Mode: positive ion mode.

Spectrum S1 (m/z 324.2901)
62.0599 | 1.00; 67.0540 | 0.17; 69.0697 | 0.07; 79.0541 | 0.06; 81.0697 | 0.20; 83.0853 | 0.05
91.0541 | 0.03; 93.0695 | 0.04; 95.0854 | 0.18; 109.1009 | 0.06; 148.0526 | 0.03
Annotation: Lipid NAE 18:2 (C20H37NO2, [M+H]+); chains and positions are not fixed. Observed at 13.4 min.
Peaks: 109.1009 C8H13+; 95.0854 C7H11+; 93.0695 C7H9+; 83.0853 C6H11+; 81.0697 C6H9+; 79.0541 C6H7+; 69.0697 C5H9+; 67.0540 C5H7+; 62.0599 C2H8NO+

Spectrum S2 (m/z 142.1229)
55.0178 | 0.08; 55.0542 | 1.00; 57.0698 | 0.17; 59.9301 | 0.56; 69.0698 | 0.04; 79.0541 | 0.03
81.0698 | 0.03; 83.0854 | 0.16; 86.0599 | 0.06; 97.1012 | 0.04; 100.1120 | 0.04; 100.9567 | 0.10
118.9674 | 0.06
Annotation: The ion is C8H16NO+. Observed at 13.5 min.
Peaks: 100.1120 C6H14N+ (C2H2O lost); 97.1012 C7H13+ (CH3NO lost); 86.0599 C4H8NO+ (C4H8 lost); 83.0854 C6H11+ (C2H5NO lost); 57.0698 C4H9+ (C4H7NO lost); 55.0542 C4H7+ (C4H9NO lost); 55.0178 C3H3O+ (C5H13N lost)

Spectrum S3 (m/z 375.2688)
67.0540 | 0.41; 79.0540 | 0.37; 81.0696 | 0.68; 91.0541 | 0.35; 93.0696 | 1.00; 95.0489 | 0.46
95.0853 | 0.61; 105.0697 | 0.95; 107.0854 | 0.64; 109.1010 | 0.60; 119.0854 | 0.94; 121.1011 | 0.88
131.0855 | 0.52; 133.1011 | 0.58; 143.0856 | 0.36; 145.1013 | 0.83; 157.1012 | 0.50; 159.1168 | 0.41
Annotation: Tentative composition C27H35O+. Observed at 13.5 min.
Peaks: 159.1168 C12H15+; 157.1012 C12H13+; 145.1013 C11H13+; 143.0856 C11H11+; 133.1011 C10H13+; 131.0855 C10H11+; 121.1011 C9H13+; 119.0854 C9H11+; 109.1010 C8H13+; 107.0854 C8H11+; 105.0697 C8H9+; 95.0853 C7H11+; 95.0489 C6H7O+; 93.0696 C7H9+; 91.0541 C7H7+; 81.0696 C6H9+; 79.0540 C6H7+; 67.0540 C5H7+

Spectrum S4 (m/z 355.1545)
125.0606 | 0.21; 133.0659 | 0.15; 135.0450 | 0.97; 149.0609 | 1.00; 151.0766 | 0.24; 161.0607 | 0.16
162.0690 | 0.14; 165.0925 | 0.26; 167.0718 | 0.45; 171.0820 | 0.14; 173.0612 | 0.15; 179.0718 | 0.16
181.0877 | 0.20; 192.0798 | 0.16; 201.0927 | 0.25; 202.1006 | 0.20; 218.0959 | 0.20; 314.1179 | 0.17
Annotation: Unassigned. Observed at 13.6 min.

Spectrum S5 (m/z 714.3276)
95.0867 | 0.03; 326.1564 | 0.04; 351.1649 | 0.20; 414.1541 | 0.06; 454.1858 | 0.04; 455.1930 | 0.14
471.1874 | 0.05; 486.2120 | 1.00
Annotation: Not annotated. Observed at 13.6 min.

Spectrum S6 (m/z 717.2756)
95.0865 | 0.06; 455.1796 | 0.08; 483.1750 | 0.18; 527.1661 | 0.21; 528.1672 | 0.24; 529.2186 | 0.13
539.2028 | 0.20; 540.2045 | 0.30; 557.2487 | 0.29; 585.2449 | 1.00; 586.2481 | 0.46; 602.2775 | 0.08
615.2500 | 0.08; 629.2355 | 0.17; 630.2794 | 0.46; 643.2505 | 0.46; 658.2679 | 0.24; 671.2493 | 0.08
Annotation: Unassigned. Observed at 13.7 min.

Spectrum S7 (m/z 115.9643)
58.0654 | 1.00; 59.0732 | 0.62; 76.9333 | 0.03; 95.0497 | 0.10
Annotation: Unassigned. Observed at 13.7 min.

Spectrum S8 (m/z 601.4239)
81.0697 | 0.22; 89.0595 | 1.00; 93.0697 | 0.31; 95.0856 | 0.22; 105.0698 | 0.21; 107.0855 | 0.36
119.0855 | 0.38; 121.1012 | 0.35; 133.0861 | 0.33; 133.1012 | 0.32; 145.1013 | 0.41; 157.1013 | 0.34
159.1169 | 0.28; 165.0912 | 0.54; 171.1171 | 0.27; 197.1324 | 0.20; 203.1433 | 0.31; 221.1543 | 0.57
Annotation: The ion is C40H57O4+. Observed at 13.8 min.
Peaks: 221.1543 C14H21O2+; 203.1433 C14H19O+; 197.1324 C15H17+; 171.1171 C13H15+; 165.0912 C10H13O2+; 159.1169 C12H15+; 157.1013 C12H13+; 145.1013 C11H13+; 133.1012 C10H13+; 121.1012 C9H13+; 119.0855 C9H11+; 107.0855 C8H11+; 105.0698 C8H9+; 95.0856 C7H11+; 93.0697 C7H9+; 81.0697 C6H9+

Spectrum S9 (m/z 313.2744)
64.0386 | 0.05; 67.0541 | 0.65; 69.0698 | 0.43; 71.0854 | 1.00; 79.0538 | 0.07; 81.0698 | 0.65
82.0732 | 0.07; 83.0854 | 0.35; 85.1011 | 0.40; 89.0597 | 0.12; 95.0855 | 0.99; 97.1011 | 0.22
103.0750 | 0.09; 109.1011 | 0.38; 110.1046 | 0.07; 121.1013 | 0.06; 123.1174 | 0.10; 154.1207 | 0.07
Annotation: The ion is C19H37O3+. Likely class: Glycerolipids. Observed at 13.8 min.
Peaks: 123.1174 C9H15+; 121.1013 C9H13+; 109.1011 C8H13+; 103.0750 C5H11O2+; 97.1011 C7H13+; 95.0855 C7H11+; 85.1011 C6H13+; 83.0854 C6H11+; 81.0698 C6H9+; 79.0538 C6H7+; 71.0854 C5H11+; 69.0698 C5H9+; 67.0541 C5H7+

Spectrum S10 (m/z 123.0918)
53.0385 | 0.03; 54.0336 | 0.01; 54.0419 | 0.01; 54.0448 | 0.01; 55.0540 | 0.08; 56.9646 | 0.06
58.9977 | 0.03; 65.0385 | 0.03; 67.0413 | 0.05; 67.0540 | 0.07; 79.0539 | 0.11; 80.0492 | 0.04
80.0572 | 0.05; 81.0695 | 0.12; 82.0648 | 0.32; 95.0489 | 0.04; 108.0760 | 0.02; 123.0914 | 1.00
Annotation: No confident match or formula. Observed at 13.9 min.

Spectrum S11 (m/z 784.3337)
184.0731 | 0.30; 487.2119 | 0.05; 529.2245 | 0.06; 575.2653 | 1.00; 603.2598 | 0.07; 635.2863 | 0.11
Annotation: Unassigned. Observed at 13.9 min.

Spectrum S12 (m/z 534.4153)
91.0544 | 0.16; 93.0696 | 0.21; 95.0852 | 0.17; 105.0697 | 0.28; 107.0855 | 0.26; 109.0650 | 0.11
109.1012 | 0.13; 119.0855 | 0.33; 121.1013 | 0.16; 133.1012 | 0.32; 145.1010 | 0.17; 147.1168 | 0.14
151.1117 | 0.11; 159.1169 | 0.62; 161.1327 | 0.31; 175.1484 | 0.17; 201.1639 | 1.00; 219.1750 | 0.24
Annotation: Tentative composition C32H56NO5+. Observed at 14.0 min.
Peaks: 219.1750 C15H23O+; 201.1639 C15H21+; 175.1484 C13H19+; 161.1327 C12H17+; 159.1169 C12H15+; 151.1117 C10H15O+; 147.1168 C11H15+; 145.1010 C11H13+; 133.1012 C10H13+; 121.1013 C9H13+; 119.0855 C9H11+; 109.1012 C8H13+; 109.0650 C7H9O+; 107.0855 C8H11+; 105.0697 C8H9+; 95.0852 C7H11+; 93.0696 C7H9+; 91.0544 C7H7+

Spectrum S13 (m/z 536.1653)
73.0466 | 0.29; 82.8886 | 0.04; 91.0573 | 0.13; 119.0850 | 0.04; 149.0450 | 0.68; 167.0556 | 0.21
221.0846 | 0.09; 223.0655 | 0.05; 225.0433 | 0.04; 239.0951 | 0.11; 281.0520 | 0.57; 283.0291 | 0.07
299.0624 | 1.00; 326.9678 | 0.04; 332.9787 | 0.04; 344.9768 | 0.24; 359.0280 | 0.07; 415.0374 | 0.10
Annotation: No annotation. Observed at 14.0 min.

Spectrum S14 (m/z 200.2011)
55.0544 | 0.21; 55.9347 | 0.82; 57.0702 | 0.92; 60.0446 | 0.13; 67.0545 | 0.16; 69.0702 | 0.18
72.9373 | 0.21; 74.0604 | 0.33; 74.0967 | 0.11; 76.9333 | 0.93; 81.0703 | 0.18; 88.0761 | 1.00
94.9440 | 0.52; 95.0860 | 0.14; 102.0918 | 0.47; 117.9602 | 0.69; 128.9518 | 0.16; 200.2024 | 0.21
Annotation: C12H26NO+; most likely C12H25NO as [M+H]+. No structure assigned. Observed at 14.0 min.
Candidates for C12H25NO [M+H]+, with the chance of each: Dodecanamide, CCCCCCCCCCCC(N)=O, p=0.21; none of these, p=0.79
Peaks: 200.2024 precursor; 102.0918 C5H12NO+ (C7H14 lost); 95.0860 C7H11+; 88.0761 C4H10NO+; 81.0703 C6H9+; 74.0967 C4H12N+; 74.0604 C3H8NO+; 69.0702 C5H9+; 67.0545 C5H7+; 60.0446 C2H6NO+; 57.0702 C4H9+; 55.0544 C4H7+

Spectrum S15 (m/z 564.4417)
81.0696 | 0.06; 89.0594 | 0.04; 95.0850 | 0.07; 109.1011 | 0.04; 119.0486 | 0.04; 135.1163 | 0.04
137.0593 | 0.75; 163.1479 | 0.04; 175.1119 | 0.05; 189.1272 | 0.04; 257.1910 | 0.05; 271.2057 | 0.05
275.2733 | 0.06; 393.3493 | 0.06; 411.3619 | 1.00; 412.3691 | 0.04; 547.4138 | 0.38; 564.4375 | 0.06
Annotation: Tentative composition C37H58NO3+. Observed at 14.1 min.
Peaks: 564.4375 precursor; 547.4138 C37H55O3+ (NH3 lost); 411.3619 C29H47O+; 275.2733 C20H35+; 271.2057 C19H27O+; 189.1272 C13H17O+; 175.1119 C12H15O+; 163.1479 C12H19+; 137.0593 C8H9O2+; 135.1163 C10H15+; 119.0486 C8H7O+; 109.1011 C8H13+; 95.0850 C7H11+; 81.0696 C6H9+

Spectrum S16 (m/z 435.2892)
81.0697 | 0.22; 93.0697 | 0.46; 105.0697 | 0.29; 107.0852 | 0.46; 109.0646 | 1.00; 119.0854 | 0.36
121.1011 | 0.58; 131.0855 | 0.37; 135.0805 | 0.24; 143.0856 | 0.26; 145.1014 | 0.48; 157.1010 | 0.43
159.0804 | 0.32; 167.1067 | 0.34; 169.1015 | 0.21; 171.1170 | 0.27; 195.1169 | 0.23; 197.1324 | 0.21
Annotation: The ion is C29H39O3+. Observed at 14.3 min.
Peaks: 197.1324 C15H17+; 195.1169 C15H15+; 171.1170 C13H15+; 169.1015 C13H13+; 167.1067 C10H15O2+; 159.0804 C11H11O+; 157.1010 C12H13+; 145.1014 C11H13+; 143.0856 C11H11+; 135.0805 C9H11O+; 131.0855 C10H11+; 121.1011 C9H13+; 119.0854 C9H11+; 109.0646 C7H9O+; 107.0852 C8H11+; 105.0697 C8H9+; 93.0697 C7H9+; 81.0697 C6H9+

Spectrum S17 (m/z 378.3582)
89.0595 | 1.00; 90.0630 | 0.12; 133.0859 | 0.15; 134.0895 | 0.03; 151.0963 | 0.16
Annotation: C21H48NO4+; most likely C21H44O4 as [M+NH4]+. No structure assigned. Observed at 14.4 min.
Candidates for C21H44O4 [M+NH4]+, with the chance of each: 2-[2-(2-pentadecoxyethoxy)ethoxy]ethanol, CCCCCCCCCCCCCCCOCCOCCOCCO, p=0.48; none of these, p=0.52
Peaks: 151.0963 C6H15O4+

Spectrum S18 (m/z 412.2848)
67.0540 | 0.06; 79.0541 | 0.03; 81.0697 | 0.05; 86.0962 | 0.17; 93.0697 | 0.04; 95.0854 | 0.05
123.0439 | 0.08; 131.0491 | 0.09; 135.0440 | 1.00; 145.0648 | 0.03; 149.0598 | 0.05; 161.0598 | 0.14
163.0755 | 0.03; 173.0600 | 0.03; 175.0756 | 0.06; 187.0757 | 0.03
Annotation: [M+H]+, C26H37NO3, CC(C)CNC(=O)C=CC=CCCCCCCCCC=Cc1ccc2c(c1)OCO2, Brachystamide b [level 2] Chain isomers are possible. Observed at 14.4 min.
Peaks: 187.0757 C12H11O2+; 175.0756 C11H11O2+; 173.0600 C11H9O2+; 163.0755 C10H11O2+; 161.0598 C10H9O2+; 149.0598 C9H9O2+; 145.0648 C10H9O+; 135.0440 C8H7O2+; 131.0491 C9H7O+; 123.0439 C7H7O2+; 95.0854 C7H11+; 93.0697 C7H9+; 86.0962 C5H12N+; 81.0697 C6H9+; 79.0541 C6H7+; 67.0540 C5H7+

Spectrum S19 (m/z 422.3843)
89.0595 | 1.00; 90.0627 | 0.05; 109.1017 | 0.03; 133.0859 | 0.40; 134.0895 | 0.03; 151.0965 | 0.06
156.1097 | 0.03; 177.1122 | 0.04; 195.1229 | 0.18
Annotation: C23H52NO5+; most likely C23H48O5 as [M+NH4]+. No structure assigned. Observed at 14.5 min.
Candidates for C23H48O5 [M+NH4]+, with the chance of each: 2-[2-[2-(2-pentadecoxyethoxy)ethoxy]ethoxy]ethanol, CCCCCCCCCCCCCCCOCCOCCOCCOCCO, p=0.52; none of these, p=0.48
Peaks: 195.1229 C8H19O5+; 151.0965 C6H15O4+

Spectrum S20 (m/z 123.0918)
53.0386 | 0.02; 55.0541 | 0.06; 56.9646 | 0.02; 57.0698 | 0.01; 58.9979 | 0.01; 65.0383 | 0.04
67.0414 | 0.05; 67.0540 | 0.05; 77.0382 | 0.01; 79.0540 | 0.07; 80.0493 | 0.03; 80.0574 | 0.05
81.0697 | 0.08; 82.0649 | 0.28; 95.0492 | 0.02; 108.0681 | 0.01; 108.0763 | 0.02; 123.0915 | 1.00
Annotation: No annotation. Observed at 14.5 min.

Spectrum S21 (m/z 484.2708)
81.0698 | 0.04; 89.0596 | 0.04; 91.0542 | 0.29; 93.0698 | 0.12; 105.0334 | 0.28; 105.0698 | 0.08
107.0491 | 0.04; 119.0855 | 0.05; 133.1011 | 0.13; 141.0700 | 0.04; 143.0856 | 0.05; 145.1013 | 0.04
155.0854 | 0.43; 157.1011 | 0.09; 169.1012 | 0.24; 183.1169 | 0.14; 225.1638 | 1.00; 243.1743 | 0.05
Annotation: C28H38NO6+; most likely C28H34O6 as [M+NH4]+. No structure assigned. Observed at 14.5 min.
Peaks: 243.1743 C17H23O+; 225.1638 C17H21+; 183.1169 C14H15+; 169.1012 C13H13+; 157.1011 C12H13+; 155.0854 C12H11+; 145.1013 C11H13+; 143.0856 C11H11+; 141.0700 C11H9+; 133.1011 C10H13+; 119.0855 C9H11+; 105.0698 C8H9+; 105.0334 C7H5O+; 93.0698 C7H9+; 91.0542 C7H7+; 81.0698 C6H9+

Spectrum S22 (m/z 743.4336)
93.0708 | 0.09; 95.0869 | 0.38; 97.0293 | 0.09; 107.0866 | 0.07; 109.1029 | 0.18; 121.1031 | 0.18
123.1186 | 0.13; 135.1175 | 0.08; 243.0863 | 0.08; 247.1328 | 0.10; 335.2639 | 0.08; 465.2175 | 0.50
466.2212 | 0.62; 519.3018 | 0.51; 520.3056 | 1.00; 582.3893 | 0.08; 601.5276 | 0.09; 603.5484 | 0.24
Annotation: Unknown. Observed at 14.8 min.

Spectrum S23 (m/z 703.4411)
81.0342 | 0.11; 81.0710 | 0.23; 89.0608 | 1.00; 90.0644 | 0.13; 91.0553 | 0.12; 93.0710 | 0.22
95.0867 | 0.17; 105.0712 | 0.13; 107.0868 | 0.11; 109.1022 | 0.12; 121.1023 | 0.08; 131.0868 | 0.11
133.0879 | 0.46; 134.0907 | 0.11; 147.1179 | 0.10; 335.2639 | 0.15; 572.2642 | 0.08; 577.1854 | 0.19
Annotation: Unassigned. Observed at 14.8 min.

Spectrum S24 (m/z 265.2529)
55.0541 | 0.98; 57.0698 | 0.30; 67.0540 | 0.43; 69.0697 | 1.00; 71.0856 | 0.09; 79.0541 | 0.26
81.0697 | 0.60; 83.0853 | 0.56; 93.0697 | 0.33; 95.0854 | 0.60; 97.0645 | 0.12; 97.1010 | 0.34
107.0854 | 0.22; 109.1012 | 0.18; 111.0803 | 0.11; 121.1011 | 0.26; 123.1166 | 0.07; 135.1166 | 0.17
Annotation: Lipid FA 18:1 (C18H34O2, [M+H-H2O]+), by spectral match. The chain is known only by its carbons and double bonds. Observed at 14.8 min.
Peaks: 135.1166 C10H15+; 123.1166 C9H15+; 121.1011 C9H13+; 111.0803 C7H11O+; 109.1012 C8H13+; 107.0854 C8H11+; 97.1010 C7H13+; 97.0645 C6H9O+; 95.0854 C7H11+; 93.0697 C7H9+; 83.0853 C6H11+; 81.0697 C6H9+; 79.0541 C6H7+; 71.0856 C5H11+; 69.0697 C5H9+; 67.0540 C5H7+; 57.0698 C4H9+; 55.0541 C4H7+

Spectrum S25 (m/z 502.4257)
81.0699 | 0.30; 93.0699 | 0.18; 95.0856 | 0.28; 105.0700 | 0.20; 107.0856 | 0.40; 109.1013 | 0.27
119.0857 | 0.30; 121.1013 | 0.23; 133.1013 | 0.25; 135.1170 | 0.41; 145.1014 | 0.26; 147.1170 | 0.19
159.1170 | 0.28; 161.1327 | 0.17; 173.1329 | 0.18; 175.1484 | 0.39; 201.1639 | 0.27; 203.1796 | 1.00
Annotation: The ion is C32H56NO3+. Observed at 14.9 min.
Peaks: 203.1796 C15H23+; 201.1639 C15H21+; 175.1484 C13H19+; 173.1329 C13H17+; 161.1327 C12H17+; 159.1170 C12H15+; 147.1170 C11H15+; 145.1014 C11H13+; 135.1170 C10H15+; 133.1013 C10H13+; 121.1013 C9H13+; 119.0857 C9H11+; 109.1013 C8H13+; 107.0856 C8H11+; 105.0700 C8H9+; 95.0856 C7H11+; 93.0699 C7H9+; 81.0699 C6H9+

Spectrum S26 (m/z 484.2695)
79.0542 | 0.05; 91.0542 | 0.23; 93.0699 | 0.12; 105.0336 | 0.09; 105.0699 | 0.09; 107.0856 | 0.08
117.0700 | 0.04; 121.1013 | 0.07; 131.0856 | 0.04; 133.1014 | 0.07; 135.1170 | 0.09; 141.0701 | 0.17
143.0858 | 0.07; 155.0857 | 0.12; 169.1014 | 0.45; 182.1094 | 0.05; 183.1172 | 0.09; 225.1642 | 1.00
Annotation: C28H38NO6+; most likely C28H34O6 as [M+NH4]+. No structure assigned. Observed at 14.9 min.
Peaks: 225.1642 C17H21+; 183.1172 C14H15+; 169.1014 C13H13+; 155.0857 C12H11+; 143.0858 C11H11+; 141.0701 C11H9+; 135.1170 C10H15+; 133.1014 C10H13+; 121.1013 C9H13+; 107.0856 C8H11+; 105.0699 C8H9+; 105.0336 C7H5O+; 93.0699 C7H9+; 91.0542 C7H7+; 79.0542 C6H7+

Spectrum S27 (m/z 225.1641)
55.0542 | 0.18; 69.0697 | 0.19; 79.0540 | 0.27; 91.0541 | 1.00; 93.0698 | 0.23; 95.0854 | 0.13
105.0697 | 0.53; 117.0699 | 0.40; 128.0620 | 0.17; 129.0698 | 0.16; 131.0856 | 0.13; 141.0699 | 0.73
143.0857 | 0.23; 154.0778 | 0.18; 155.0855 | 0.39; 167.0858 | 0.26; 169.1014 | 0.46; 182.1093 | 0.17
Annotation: The ion is C17H21+. Co-elutes with S26, which gives this ion as a fragment: possibly formed in the source. Observed at 14.9 min.
Peaks: 182.1093 C14H14+•; 169.1014 C13H13+ (C4H8 lost); 167.0858 C13H11+ (C4H10 lost); 155.0855 C12H11+ (C5H10 lost); 154.0778 C12H10+•; 143.0857 C11H11+ (C6H10 lost); 141.0699 C11H9+ (C6H12 lost); 131.0856 C10H11+ (C7H10 lost); 129.0698 C10H9+ (C7H12 lost); 128.0620 C10H8+•; 117.0699 C9H9+; 105.0697 C8H9+; 95.0854 C7H11+; 93.0698 C7H9+; 91.0541 C7H7+; 79.0540 C6H7+; 69.0697 C5H9+; 55.0542 C4H7+

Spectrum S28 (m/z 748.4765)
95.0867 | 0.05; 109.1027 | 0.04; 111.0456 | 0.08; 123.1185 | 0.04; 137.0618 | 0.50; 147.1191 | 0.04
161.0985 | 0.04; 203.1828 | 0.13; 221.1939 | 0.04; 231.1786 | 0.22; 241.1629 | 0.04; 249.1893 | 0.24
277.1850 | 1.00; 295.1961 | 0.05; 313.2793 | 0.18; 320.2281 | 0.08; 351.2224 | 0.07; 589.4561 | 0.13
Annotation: No confident match or formula. Observed at 15.0 min.

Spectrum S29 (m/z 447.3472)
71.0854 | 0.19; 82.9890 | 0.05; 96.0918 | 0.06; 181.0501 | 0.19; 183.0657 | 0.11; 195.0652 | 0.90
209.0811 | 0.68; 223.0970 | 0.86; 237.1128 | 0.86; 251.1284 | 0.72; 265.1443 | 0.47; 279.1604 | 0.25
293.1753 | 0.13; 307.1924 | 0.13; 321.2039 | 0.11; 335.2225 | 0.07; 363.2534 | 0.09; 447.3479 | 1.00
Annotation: No annotation. Observed at 15.0 min.

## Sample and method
Organism: Piper
Instrument: Orbitrap ID-X
Preparation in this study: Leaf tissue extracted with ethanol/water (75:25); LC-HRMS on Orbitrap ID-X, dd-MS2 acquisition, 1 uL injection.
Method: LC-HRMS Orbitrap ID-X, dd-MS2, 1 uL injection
Material: leaf
Extract: ethanol/water 75:25
Title: Piper Plants LC-HRMS Screening
